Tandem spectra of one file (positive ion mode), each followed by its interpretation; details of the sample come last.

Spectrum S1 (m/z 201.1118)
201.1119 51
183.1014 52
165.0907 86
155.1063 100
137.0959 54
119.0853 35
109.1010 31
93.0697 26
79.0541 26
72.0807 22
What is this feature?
C10H17O4+; most likely C10H16O4 as [M+H]+. No structure assigned. RT = 2.4 min

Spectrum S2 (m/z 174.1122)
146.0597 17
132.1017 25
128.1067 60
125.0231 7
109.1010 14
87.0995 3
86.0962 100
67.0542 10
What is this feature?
C8H15NO3, [M+H]+: N-acetyl-l-leucine or an isomer (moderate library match). CC(=O)NC(CC(C)C)C(=O)O Ambiguous: N-Acetyl-D-allo-isoleucine (CCC(C)C(NC(C)=O)C(=O)O) fits too. Class: Organic acids and derivatives > Carboxylic acids and derivatives. RT = 2.4 min

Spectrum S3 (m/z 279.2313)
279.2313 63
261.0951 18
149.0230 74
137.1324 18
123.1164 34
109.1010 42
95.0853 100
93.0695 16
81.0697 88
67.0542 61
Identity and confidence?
Composition C18H31O2+; not identified further. RT = 2.4 min

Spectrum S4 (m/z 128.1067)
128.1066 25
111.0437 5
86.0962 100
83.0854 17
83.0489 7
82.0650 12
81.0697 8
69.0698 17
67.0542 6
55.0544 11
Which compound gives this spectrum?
Composition C7H14NO+; not identified further. RT = 2.5 min.
Ranked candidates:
- 0.24 3-Amino-5-methylhexanoic acid, CC(C)CC(N)CC(=O)O as [M+H-H2O]+
- 0.05 4-butylazetidin-2-one, CCCCC1CC(=O)N1 as [M+H]+
- 0.04 3-Amino-4-methylhexanoic acid, CCC(C)C(N)CC(=O)O as [M+H-H2O]+
- 0.03 4-(2-methylpropyl)azetidin-2-one, CC(C)CC1CC(=O)N1 as [M+H]+
- 0.64 not listed

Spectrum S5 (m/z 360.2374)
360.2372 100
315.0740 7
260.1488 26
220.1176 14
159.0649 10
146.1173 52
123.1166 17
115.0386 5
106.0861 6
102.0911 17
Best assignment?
C18H34NO6+; most likely C18H33NO6 as [M+H]+. No structure assigned. Class: Fatty Acyls. RT = 2.5 min.
Ranked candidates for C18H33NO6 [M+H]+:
- 0.13 COC(=O)CCC(=O)OCCOCCN1C(C)(C)CC(O)CC1(C)C (in silico)
- 0.07 COC(=O)CCC(=O)OC1CC(C)(C)N(OCC(C)(C)O)C(C)(C)C1
- 0.80 not listed

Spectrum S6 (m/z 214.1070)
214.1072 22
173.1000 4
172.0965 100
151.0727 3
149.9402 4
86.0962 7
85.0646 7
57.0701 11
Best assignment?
Composition C10H16NO4+; not identified further. RT = 2.6 min

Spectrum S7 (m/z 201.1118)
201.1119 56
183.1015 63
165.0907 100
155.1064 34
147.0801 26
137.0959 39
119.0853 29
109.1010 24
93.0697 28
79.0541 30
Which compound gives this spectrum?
Composition C10H17O4+; not identified further. RT = 2.6 min

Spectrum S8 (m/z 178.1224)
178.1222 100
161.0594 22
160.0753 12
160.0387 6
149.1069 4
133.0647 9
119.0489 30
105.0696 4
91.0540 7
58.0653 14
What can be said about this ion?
Composition C11H16NO+; not identified further. RT = 2.6 min.
Ranked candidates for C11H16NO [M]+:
- 0.25 (2-formylphenyl)methyl-trimethylazanium, C[N+](C)(C)Cc1ccccc1C=O
- 0.04 trimethyl(phenacyl)azanium, C[N+](C)(C)CC(=O)c1ccccc1
- 0.03 (3-formylphenyl)methyl-trimethylazanium, C[N+](C)(C)Cc1cccc(C=O)c1
- 0.68 not listed

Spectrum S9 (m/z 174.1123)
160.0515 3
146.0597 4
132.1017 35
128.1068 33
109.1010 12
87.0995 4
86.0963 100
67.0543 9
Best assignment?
N-acetyl-l-leucine, C8H15NO3, [M+H]+, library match (level 2). SMILES CC(=O)NC(CC(C)C)C(=O)O The spectrum does not separate it from N-Acetyl-D-allo-isoleucine (CCC(C)C(NC(C)=O)C(=O)O). Belongs to Carboxylic acids and derivatives. RT = 2.6 min

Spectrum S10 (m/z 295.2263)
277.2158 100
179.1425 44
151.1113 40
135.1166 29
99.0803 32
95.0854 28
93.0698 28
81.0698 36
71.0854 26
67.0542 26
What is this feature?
FA 18:3;O, C18H30O3, [M+H]+ (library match). Belongs to fatty acid. RT = 2.6 min

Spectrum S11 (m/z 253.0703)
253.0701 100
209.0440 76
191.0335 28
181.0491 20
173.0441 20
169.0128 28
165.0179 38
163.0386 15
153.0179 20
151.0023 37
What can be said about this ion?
Composition C12H13O6+; not identified further. RT = 2.6 min

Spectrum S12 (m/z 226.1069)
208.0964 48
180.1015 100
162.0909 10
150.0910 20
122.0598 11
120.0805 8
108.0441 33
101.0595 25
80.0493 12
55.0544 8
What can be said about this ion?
C11H16NO4+; most likely C11H15NO4 as [M+H]+. No structure assigned. RT = 2.7 min.
Ranked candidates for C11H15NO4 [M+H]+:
- 0.11 5-[2-formyl-5-(hydroxymethyl)pyrrol-1-yl]pentanoic acid, O=Cc1ccc(CO)n1CCCCC(=O)O (in silico)
- 0.89 not listed

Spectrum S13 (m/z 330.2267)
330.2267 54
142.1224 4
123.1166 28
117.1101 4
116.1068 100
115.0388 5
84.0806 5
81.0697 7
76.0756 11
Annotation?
C17H32NO5+; most likely C17H31NO5 as [M+H]+. No structure assigned. Class: Fatty Acyls. RT = 2.7 min.
Ranked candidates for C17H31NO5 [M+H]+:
- 0.09 COCCN1C(C)(C)CC(OC(=O)CCCC(=O)O)CC1(C)C (in silico)
- 0.06 COCCN1C(C)(C)CC(OC(=O)CCC(=O)OC)CC1(C)C (in silico)
- 0.85 not listed

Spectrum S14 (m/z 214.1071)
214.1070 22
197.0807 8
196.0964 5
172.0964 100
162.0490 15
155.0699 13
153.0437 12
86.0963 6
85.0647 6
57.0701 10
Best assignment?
Composition C10H16NO4+; not identified further. RT = 2.7 min

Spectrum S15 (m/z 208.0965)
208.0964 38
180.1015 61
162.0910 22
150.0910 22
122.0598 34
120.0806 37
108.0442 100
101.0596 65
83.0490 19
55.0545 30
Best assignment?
Composition C11H14NO3+; not identified further. RT = 2.8 min

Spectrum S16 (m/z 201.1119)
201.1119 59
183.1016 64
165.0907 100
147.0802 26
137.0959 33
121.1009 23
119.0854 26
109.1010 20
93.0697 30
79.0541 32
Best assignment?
Composition C10H17O4+; not identified further. RT = 2.8 min

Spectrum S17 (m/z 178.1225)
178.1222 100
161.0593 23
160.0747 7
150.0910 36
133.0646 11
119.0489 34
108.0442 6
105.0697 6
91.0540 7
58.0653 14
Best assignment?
Composition C11H16NO+; not identified further. RT = 2.9 min.
Ranked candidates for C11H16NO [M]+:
- 0.25 (2-formylphenyl)methyl-trimethylazanium, C[N+](C)(C)Cc1ccccc1C=O
- 0.04 trimethyl(phenacyl)azanium, C[N+](C)(C)CC(=O)c1ccccc1
- 0.03 (3-formylphenyl)methyl-trimethylazanium, C[N+](C)(C)Cc1cccc(C=O)c1
- 0.68 not listed

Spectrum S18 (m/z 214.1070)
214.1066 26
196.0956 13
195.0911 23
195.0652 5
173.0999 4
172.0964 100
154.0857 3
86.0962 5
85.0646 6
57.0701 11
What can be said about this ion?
Composition C10H16NO4+; not identified further. RT = 2.9 min

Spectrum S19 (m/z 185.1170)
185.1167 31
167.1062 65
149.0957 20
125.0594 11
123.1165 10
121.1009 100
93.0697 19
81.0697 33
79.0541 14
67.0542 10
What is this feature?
C10H17O3+; most likely C10H16O3 as [M+H]+. No structure assigned. RT = 3.0 min

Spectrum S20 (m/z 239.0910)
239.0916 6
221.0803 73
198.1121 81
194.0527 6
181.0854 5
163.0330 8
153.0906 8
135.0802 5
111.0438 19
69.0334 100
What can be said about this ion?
C12H15O5+; most likely C12H14O5 as [M+H]+. No structure assigned. RT = 3.0 min.
Ranked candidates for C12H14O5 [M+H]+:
- 0.20 Radicinol, CC=Cc1cc2c(c(=O)o1)C(O)C(O)C(C)O2
- 0.13 CC=Cc1cc2c(c(=O)o1)C(O)C(C(C)O)O2
- 0.67 not listed

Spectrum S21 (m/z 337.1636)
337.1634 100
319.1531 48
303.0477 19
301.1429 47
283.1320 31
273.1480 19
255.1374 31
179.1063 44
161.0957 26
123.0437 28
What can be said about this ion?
Best formula C18H24O6 as [M+H]+; not identified further. RT = 3.1 min

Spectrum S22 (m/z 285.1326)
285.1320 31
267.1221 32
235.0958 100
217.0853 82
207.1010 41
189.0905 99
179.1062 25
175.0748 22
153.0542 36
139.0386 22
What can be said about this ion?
C14H21O6+; most likely C14H20O6 as [M+H]+. No structure assigned. RT = 3.1 min

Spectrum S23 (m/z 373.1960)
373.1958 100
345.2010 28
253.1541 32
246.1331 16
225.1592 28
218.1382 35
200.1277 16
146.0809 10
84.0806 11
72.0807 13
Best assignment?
C17H29N2O7+; most likely C17H28N2O7 as [M+H]+. No structure assigned. RT = 3.1 min

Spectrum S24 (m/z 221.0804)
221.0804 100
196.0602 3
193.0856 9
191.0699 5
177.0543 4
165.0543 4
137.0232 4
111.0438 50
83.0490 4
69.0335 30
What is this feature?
Composition C12H13O4+; not identified further. RT = 3.1 min

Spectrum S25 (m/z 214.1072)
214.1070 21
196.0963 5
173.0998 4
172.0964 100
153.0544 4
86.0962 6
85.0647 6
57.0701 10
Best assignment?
Composition C10H16NO4+; not identified further. RT = 3.1 min

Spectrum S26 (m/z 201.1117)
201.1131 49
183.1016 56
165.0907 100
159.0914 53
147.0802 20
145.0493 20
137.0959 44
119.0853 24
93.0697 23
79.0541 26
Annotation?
C10H17O4+; most likely C10H16O4 as [M+H]+. No structure assigned. RT = 3.1 min

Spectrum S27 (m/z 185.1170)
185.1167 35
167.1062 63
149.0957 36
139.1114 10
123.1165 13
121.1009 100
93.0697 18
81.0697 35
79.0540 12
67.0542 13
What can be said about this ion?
C10H17O3+; most likely C10H16O3 as [M+H]+. No structure assigned. RT = 3.2 min

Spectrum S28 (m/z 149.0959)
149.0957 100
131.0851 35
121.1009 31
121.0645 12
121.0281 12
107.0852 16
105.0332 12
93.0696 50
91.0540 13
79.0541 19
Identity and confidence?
Composition C10H13O+; not identified further. RT = 3.2 min

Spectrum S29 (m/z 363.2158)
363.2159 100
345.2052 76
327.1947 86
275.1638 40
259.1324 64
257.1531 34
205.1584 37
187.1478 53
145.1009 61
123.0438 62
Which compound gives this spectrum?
Composition C21H31O5+; not identified further. RT = 3.2 min

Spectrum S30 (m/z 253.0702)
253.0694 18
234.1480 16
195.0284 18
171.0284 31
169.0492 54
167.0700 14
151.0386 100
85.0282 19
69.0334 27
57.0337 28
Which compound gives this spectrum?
C12H13O6+; most likely C12H12O6 as [M+H]+. No structure assigned. RT = 3.2 min.
Ranked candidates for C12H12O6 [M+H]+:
- 0.16 1-(2,4,6-trihydroxyphenyl)hexane-1,3,5-trione, CC(=O)CC(=O)CC(=O)c1c(O)cc(O)cc1O
- 0.04 2,4,6-triacetylcyclohexane-1,3,5-trione, CC(=O)C1C(=O)C(C(C)=O)C(=O)C(C(C)=O)C1=O
- 0.80 not listed

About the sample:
Organism: Alternaria
MS platform: Q Exactive
Preparation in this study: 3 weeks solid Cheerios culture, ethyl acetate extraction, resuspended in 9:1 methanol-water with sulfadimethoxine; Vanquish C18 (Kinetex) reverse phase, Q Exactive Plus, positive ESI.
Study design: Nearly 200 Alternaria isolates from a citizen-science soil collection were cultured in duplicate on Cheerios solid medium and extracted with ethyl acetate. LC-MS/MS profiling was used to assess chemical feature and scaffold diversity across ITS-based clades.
Extract: ethyl acetate
Method: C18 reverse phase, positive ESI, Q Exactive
Material: fungal culture extract
Time: 3 weeks
Data set: Chemical and Genetic Fungal Diversity
